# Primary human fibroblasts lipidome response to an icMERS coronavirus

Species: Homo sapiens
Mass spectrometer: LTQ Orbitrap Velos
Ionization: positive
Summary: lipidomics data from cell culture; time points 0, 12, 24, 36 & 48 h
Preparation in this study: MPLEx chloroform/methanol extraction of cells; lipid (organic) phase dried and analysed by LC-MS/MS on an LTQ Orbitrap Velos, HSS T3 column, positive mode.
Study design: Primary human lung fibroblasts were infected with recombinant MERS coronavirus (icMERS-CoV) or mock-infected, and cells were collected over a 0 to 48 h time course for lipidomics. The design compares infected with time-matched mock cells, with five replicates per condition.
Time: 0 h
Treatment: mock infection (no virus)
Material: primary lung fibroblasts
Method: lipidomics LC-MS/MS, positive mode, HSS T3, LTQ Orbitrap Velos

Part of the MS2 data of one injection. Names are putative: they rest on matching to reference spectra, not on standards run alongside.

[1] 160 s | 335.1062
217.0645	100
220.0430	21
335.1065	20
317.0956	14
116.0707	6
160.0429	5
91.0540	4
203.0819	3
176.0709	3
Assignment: Penicillin G, C16H18N2O4S, [M+H]+, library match (level 2). SMILES CC1(C)SC2C(N=C(O)Cc3ccccc3)C(=O)N2C1C(=O)O. Compound class: Organic acids and derivatives / Carboxylic acids and derivatives.

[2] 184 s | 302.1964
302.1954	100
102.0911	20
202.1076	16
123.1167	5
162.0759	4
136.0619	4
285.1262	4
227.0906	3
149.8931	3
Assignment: Fragments: 202.1076 C9H16NO4+, 123.1167 C9H15+, 102.0911 C5H12NO+. Likely formula C15H27NO5 ([M+H]+, ion C15H28NO5+). (p = 0.95).
Possible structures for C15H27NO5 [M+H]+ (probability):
0.30 CC1(C)CC(O)CC(C)(C)N1CCOC(=O)CCC(=O)O
0.30 CC1(C)CC(OC(=O)CCC(=O)O)CC(C)(C)N1CCO
0.40 other

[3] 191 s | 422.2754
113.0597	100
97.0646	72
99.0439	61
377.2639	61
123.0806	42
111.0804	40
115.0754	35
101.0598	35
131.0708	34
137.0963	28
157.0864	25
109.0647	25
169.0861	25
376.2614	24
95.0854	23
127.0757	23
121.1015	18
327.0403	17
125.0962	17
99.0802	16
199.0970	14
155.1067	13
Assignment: Likely formula C20H36O8 ([M+NH4]+, ion C20H40NO8+). (p = 0.94)

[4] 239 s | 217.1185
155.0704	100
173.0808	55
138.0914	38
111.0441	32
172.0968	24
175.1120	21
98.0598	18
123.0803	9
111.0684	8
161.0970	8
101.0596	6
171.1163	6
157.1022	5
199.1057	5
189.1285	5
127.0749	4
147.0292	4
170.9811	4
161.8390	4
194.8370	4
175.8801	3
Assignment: Fragments: 173.0808 C8H13O4+, 155.0704 C8H11O3+. Tentative composition C9H17N2O4+. (p = 0.51)

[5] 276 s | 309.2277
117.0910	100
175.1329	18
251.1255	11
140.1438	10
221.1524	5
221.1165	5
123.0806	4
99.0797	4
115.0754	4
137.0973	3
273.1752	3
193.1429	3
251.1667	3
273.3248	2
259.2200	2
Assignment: Likely formula C15H32O6 ([M+H]+, ion C15H33O6+). Likely class: Organooxygen compounds. (p = 0.96).
Possible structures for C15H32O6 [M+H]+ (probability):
0.19 PPG (5), CC(O)COC(C)COC(C)COC(C)COC(C)CO
0.10 OCCCOCCCOCCCOCCCOCCCO
0.08 CC(O)COCC(C)OC(C)COCC(C)OC(C)CO
0.05 CC(O)COC(C)COCC(C)OCC(C)OCC(C)O
0.03 CC(O)COCC(C)OCC(C)OCC(C)OCC(C)O (in silico)
0.55 other

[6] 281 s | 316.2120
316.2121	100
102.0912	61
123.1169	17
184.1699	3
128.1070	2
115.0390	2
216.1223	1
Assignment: Fragments: 123.1169 C9H15+, 102.0912 C5H12NO+. Likely formula C16H29NO5 ([M+H]+, ion C16H30NO5+). Likely class: Fatty Acyls. (p = 0.90).
Possible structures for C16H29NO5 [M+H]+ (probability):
0.11 COC(=O)CCC(=O)OCCN1C(C)(C)CC(O)CC1(C)C
0.03 CC1(C)CC(OC(=O)CCCC(=O)O)CC(C)(C)N1CCO (in silico)
0.03 COC(=O)CCC(=O)OC1CC(C)(C)N(CCO)C(C)(C)C1 (in silico)
0.83 other

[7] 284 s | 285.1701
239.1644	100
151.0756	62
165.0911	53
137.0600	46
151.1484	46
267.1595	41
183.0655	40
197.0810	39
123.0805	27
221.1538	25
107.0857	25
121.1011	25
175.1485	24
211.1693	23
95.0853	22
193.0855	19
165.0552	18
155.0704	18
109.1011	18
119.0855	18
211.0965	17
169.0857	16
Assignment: Likely formula C15H24O5 ([M+H]+, ion C15H25O5+). (p = 0.94)

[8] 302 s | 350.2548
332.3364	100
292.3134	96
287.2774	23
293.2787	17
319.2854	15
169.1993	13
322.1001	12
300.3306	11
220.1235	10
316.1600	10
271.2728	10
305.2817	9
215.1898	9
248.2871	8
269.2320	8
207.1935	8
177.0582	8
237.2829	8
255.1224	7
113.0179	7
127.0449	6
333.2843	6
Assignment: Not annotated.

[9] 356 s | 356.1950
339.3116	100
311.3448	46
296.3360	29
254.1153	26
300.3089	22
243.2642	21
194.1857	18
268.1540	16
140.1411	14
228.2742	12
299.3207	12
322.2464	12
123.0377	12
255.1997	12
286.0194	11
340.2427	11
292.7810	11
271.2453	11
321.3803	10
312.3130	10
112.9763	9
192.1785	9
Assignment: Not annotated.

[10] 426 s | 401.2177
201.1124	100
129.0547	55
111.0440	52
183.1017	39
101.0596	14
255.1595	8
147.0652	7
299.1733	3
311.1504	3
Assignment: Fragments: 255.1595 C14H23O4+, 201.1124 C10H17O4+, 183.1017 C10H15O3+, 129.0547 C6H9O3+, 111.0440 C6H7O2+, 101.0596 C5H9O2+. The ion is C20H33O8+. Likely class: Carboxylic acids and derivatives. (p = 1.00)

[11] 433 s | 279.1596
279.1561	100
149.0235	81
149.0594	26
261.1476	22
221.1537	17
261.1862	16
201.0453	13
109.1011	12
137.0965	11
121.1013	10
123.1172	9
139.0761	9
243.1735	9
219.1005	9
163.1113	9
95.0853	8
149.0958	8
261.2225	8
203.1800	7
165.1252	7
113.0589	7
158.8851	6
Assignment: Peaks explained: 261.1476 C16H21O3+, 221.1537 C14H21O2+, 149.0594 C9H9O2+, 149.0235 C8H5O3+. Likely formula C16H22O4 ([M+H]+, ion C16H23O4+). Likely class: Benzene and substituted derivatives. (p = 0.83).
Possible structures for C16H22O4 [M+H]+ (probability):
0.15 Dibutyl phthalate, CCCCOC(=O)c1ccccc1C(=O)OCCCC
0.85 other

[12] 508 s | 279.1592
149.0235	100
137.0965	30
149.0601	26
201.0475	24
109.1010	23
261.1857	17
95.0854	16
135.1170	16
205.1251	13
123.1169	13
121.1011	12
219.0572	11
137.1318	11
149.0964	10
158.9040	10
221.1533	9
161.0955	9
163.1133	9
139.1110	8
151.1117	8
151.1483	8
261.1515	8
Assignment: Likely formula C16H22O4 ([M+H]+, ion C16H23O4+). Likely class: Benzene and substituted derivatives. (p = 0.96)
